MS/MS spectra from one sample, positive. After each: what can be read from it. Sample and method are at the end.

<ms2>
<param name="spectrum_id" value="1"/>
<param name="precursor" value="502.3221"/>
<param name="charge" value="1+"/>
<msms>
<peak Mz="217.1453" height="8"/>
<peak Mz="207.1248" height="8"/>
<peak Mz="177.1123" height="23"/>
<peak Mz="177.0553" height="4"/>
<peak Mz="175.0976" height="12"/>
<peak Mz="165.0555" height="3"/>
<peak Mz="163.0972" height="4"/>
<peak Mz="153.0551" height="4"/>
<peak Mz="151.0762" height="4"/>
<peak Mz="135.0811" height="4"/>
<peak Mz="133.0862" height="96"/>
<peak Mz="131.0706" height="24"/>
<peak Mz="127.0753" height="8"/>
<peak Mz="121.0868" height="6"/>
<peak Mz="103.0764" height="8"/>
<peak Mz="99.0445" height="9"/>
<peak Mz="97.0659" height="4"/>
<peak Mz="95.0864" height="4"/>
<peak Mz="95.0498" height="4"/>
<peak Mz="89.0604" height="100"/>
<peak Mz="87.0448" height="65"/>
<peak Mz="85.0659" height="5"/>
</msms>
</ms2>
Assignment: Ion formula C22H48NO11+; adduct and structure open. RT 3.6 min.
Peaks:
  m/z 85.0659 C5H9O+
  m/z 87.0448 C4H7O2+
  m/z 89.0604 C4H9O2+
  m/z 95.0498 C6H7O+
  m/z 99.0445 C5H7O2+
  m/z 103.0764 C5H11O2+
  m/z 121.0868 C5H13O3+
  m/z 127.0753 C7H11O2+
  m/z 131.0706 C6H11O3+
  m/z 133.0862 C6H13O3+
  m/z 153.0551 C8H9O3+
  m/z 163.0972 C7H15O4+
  m/z 175.0976 C8H15O4+
  m/z 177.1123 C8H17O4+
  m/z 207.1248 C9H19O5+
  m/z 217.1453 C11H21O4+
Possible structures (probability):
  NCCOCCOCCOCCOCCOCCOCCOCCOCCOCCOCCO as [M+H]+ (0.14)
  C=COCCOCCOCCOCCOCCOCCOCCOCCOCCOCCO as [M+NH4]+ (0.14)
  1,4,7,10,13,16,19,22,25,28,31-undecaoxacyclotritriacontane, C1COCCOCCOCCOCCOCCOCCOCCOCCOCCOCCO1 as [M+NH4]+ (0.06)
  CC(C)(C)OC(=O)COCCOCCOCCOCCOCCOCCOCCOCCO as [M+NH4]+ (0.03)
  other (0.63)

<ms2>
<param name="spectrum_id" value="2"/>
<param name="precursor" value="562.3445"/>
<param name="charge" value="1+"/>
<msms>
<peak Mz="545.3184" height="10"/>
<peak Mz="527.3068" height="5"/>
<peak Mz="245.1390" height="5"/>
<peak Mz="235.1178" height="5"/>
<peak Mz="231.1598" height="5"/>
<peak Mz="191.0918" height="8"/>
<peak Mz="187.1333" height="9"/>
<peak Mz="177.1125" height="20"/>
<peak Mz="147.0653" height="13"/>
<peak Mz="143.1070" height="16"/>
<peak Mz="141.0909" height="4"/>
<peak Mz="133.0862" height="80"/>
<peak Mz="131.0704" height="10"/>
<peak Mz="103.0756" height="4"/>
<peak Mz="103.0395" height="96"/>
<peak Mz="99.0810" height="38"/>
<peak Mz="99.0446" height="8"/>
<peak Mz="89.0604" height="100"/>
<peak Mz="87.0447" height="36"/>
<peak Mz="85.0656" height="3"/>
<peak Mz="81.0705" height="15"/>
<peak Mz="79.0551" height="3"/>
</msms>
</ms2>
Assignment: C24H52NO13+; most likely C24H48O13 as [M+NH4]+. No structure assigned. RT 3.6 min.
Peaks:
  m/z 81.0705 C6H9+
  m/z 87.0447 C4H7O2+
  m/z 89.0604 C4H9O2+
  m/z 99.0446 C5H7O2+
  m/z 99.0810 C6H11O+
  m/z 103.0395 C4H7O3+
  m/z 103.0756 C5H11O2+
  m/z 131.0704 C6H11O3+
  m/z 133.0862 C6H13O3+
  m/z 143.1070 C8H15O2+
  m/z 147.0653 C6H11O4+
  m/z 177.1125 C8H17O4+
  m/z 187.1333 C10H19O3+
  m/z 191.0918 C8H15O5+
  m/z 231.1598 C12H23O4+
  m/z 235.1178 C10H19O6+
  m/z 245.1390 C12H21O5+
  m/z 527.3068 C24H47O12+ (H2O + NH3 lost)
  m/z 545.3184 C24H49O13+ (NH3 lost)

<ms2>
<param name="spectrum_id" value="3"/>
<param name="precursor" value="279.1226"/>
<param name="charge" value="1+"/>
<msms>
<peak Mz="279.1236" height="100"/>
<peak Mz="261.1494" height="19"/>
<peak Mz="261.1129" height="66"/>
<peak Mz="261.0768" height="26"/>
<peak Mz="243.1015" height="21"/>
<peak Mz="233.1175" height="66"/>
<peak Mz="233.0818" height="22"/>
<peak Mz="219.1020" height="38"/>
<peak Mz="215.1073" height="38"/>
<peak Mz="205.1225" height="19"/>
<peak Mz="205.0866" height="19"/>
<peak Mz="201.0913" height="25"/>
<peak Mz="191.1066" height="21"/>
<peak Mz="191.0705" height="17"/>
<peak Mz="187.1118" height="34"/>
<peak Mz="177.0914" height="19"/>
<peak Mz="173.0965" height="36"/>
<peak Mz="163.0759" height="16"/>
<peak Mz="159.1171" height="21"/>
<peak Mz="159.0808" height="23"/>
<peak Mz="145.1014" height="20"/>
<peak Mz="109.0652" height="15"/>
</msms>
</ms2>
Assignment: Level 3: related to the [M+H]+ ion of a known compound, CC(C(=O)O)=C1CCC2(C)CCC(=O)C(C)C2C1=O, with +O -H2 (+13.9793 Da). (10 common, 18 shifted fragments) Ion C15H19O5+, neutral C15H18O5. The scaffold is a hypothesis. RT 3.6 min.
Peaks:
  m/z 109.0652 C7H9O+
  m/z 145.1014 C11H13+
  m/z 159.0808 C11H11O+
  m/z 159.1171 C12H15+
  m/z 163.0759 C10H11O2+
  m/z 173.0965 C12H13O+
  m/z 177.0914 C11H13O2+
  m/z 187.1118 C13H15O+ (C2H4O4 lost)
  m/z 191.0705 C11H11O3+ (C4H8O2 lost)
  m/z 191.1066 C12H15O2+ (C3H4O3 lost)
  m/z 205.0866 C12H13O3+ (C3H6O2 lost)
  m/z 205.1225 C13H17O2+ (C2H2O3 lost)
  m/z 215.1073 C14H15O2+ (CH2O2 + H2O lost)
  m/z 219.1020 C13H15O3+ (C2H4O2 lost)
  m/z 233.1175 C14H17O3+ (CH2O2 lost)
  m/z 243.1015 C15H15O3+ (2 H2O lost)
  m/z 261.1129 C15H17O4+ (H2O lost)
  m/z 279.1236 C15H19O5+ precursor

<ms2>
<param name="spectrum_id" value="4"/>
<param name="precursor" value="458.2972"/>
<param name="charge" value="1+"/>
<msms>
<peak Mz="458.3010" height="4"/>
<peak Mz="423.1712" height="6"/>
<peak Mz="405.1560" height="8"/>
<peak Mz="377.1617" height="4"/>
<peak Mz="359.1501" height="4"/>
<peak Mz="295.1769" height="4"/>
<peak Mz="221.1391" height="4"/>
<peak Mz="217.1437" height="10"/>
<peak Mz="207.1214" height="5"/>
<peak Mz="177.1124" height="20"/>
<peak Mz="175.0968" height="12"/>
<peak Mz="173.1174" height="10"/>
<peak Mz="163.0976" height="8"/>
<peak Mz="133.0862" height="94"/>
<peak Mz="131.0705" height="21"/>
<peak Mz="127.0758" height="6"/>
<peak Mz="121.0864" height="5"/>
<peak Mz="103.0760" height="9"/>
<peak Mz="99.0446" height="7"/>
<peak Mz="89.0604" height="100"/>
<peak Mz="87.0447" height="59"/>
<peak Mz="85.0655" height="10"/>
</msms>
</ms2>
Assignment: C20H44NO10+; most likely C20H40O10 as [M+NH4]+. No structure assigned. RT 3.6 min.
Peaks:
  m/z 85.0655 C5H9O+
  m/z 87.0447 C4H7O2+
  m/z 89.0604 C4H9O2+
  m/z 99.0446 C5H7O2+
  m/z 103.0760 C5H11O2+
  m/z 121.0864 C5H13O3+
  m/z 127.0758 C7H11O2+
  m/z 131.0705 C6H11O3+
  m/z 133.0862 C6H13O3+
  m/z 163.0976 C7H15O4+
  m/z 173.1174 C9H17O3+
  m/z 175.0968 C8H15O4+
  m/z 177.1124 C8H17O4+
  m/z 217.1437 C11H21O4+
  m/z 221.1391 C10H21O5+
  m/z 295.1769 C13H27O7+
  m/z 458.3010 C20H44NO10+ precursor

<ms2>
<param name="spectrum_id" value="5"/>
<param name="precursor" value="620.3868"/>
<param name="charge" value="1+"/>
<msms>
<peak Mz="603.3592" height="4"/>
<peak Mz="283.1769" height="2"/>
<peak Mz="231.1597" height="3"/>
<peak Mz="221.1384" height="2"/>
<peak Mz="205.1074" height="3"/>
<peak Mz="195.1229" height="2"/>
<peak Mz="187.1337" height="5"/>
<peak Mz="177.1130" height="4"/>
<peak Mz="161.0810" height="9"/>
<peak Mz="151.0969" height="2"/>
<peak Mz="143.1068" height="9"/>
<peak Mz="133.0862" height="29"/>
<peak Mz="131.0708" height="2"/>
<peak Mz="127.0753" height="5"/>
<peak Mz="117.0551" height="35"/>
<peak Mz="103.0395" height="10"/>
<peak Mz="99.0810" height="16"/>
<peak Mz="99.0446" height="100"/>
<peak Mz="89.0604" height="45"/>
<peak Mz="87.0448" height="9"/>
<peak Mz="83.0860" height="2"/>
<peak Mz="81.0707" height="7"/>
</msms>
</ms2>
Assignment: C27H58NO14+; most likely C27H54O14 as [M+NH4]+. No structure assigned. RT 3.6 min.
Peaks:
  m/z 81.0707 C6H9+
  m/z 87.0448 C4H7O2+
  m/z 89.0604 C4H9O2+
  m/z 99.0446 C5H7O2+
  m/z 99.0810 C6H11O+
  m/z 103.0395 C4H7O3+
  m/z 117.0551 C5H9O3+
  m/z 127.0753 C7H11O2+
  m/z 133.0862 C6H13O3+
  m/z 143.1068 C8H15O2+
  m/z 161.0810 C7H13O4+
  m/z 187.1337 C10H19O3+
  m/z 603.3592 C27H55O14+ (NH3 lost)

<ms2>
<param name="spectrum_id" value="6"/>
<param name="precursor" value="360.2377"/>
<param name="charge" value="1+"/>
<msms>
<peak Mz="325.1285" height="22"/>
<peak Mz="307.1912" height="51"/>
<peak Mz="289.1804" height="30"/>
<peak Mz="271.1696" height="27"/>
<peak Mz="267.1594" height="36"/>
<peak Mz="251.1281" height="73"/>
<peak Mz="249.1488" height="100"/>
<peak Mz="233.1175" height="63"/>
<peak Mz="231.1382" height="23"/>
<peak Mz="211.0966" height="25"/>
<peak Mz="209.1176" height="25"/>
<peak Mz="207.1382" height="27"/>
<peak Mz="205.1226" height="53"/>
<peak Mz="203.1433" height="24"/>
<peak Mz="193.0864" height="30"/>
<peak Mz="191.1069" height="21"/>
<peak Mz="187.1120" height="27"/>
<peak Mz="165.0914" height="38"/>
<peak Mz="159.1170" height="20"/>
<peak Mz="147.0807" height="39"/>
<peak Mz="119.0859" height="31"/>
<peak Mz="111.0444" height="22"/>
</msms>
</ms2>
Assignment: C18H34NO6+; most likely C18H30O6 as [M+NH4]+. No structure assigned. RT 3.6 min.
Peaks:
  m/z 111.0444 C6H7O2+
  m/z 119.0859 C9H11+
  m/z 147.0807 C10H11O+
  m/z 159.1170 C12H15+
  m/z 165.0914 C10H13O2+
  m/z 187.1120 C13H15O+
  m/z 191.1069 C12H15O2+
  m/z 193.0864 C11H13O3+
  m/z 231.1382 C15H19O2+
  m/z 249.1488 C15H21O3+
  m/z 267.1594 C15H23O4+ (C3H11NO2 lost)
  m/z 271.1696 C18H23O2+ (H11NO4 lost)
  m/z 289.1804 C18H25O3+ (H9NO3 lost)
  m/z 307.1912 C18H27O4+ (2 H2O + NH3 lost)

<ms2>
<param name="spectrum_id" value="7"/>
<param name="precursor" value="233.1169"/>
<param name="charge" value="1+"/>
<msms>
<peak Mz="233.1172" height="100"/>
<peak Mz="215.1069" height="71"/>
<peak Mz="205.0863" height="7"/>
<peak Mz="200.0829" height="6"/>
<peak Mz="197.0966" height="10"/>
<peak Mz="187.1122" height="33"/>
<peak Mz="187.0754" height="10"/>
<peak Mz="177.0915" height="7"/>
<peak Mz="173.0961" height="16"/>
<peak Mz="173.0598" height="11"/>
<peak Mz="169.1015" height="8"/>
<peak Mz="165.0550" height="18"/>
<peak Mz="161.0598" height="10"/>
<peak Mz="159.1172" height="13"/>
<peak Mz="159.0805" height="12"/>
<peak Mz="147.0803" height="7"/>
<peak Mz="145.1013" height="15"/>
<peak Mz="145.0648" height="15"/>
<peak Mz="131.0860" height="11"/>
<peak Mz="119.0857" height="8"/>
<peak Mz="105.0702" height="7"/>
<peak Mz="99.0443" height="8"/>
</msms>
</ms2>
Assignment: Ion formula C14H17O3+; adduct and structure open. RT 3.5 min.
Peaks:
  m/z 99.0443 C5H7O2+
  m/z 105.0702 C8H9+
  m/z 119.0857 C9H11+
  m/z 131.0860 C10H11+
  m/z 145.0648 C10H9O+ (C4H8O2 lost)
  m/z 145.1013 C11H13+ (C3H4O3 lost)
  m/z 147.0803 C10H11O+ (C4H6O2 lost)
  m/z 159.0805 C11H11O+ (C3H6O2 lost)
  m/z 159.1172 C12H15+ (C2H2O3 lost)
  m/z 161.0598 C10H9O2+ (C4H8O lost)
  m/z 165.0550 C9H9O3+ (C5H8 lost)
  m/z 169.1015 C13H13+ (CH2O2 + H2O lost)
  m/z 173.0598 C11H9O2+ (C3H8O lost)
  m/z 173.0961 C12H13O+ (C2H4O2 lost)
  m/z 177.0915 C11H13O2+ (C3H4O lost)
  m/z 187.0754 C12H11O2+ (C2H6O lost)
  m/z 187.1122 C13H15O+ (CH2O2 lost)
  m/z 197.0966 C14H13O+ (2 H2O lost)
  m/z 205.0863 C12H13O3+ (C2H4 lost)
  m/z 215.1069 C14H15O2+ (H2O lost)
  m/z 233.1172 C14H17O3+ precursor

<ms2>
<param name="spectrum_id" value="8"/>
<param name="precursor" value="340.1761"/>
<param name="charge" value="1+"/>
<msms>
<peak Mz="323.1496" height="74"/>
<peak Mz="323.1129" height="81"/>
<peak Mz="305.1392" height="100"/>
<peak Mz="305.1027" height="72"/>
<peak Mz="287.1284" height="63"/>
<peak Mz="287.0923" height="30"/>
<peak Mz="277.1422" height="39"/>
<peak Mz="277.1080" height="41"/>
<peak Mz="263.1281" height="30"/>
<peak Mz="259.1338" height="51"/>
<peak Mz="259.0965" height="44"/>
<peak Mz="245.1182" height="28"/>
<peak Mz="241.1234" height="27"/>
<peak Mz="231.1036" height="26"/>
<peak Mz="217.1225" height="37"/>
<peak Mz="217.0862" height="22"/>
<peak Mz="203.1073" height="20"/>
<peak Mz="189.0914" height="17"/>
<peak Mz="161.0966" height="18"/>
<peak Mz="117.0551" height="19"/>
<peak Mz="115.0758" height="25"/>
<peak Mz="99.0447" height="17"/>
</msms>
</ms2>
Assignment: C17H26NO6+; most likely C17H22O6 as [M+NH4]+. No structure assigned. RT 3.5 min.
Peaks:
  m/z 99.0447 C5H7O2+
  m/z 115.0758 C6H11O2+
  m/z 117.0551 C5H9O3+
  m/z 161.0966 C11H13O+
  m/z 189.0914 C12H13O2+
  m/z 203.1073 C13H15O2+
  m/z 217.1225 C14H17O2+
  m/z 231.1036 C14H15O3+
  m/z 241.1234 C16H17O2+ (CH9NO4 lost)
  m/z 245.1182 C15H17O3+ (C2H9NO3 lost)
  m/z 259.0965 C15H15O4+ (C2H11NO2 lost)
  m/z 259.1338 C16H19O3+ (CH7NO3 lost)
  m/z 263.1281 C15H19O4+ (C2H7NO2 lost)
  m/z 277.1080 C15H17O5+ (C2H9NO lost)
  m/z 287.1284 C17H19O4+ (2 H2O + NH3 lost)
  m/z 305.1392 C17H21O5+ (H2O + NH3 lost)
  m/z 323.1496 C17H23O6+ (NH3 lost)

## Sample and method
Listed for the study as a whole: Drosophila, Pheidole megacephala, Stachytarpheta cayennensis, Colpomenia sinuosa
Acquired on: Q Exactive
Sample: method: C18 reverse phase, positive mode, Q Exactive; material: seawater dissolved organic matter; latitude and longitude as deposited: 21.59 N, 157.96 W; extract: methanol (100%)
Study: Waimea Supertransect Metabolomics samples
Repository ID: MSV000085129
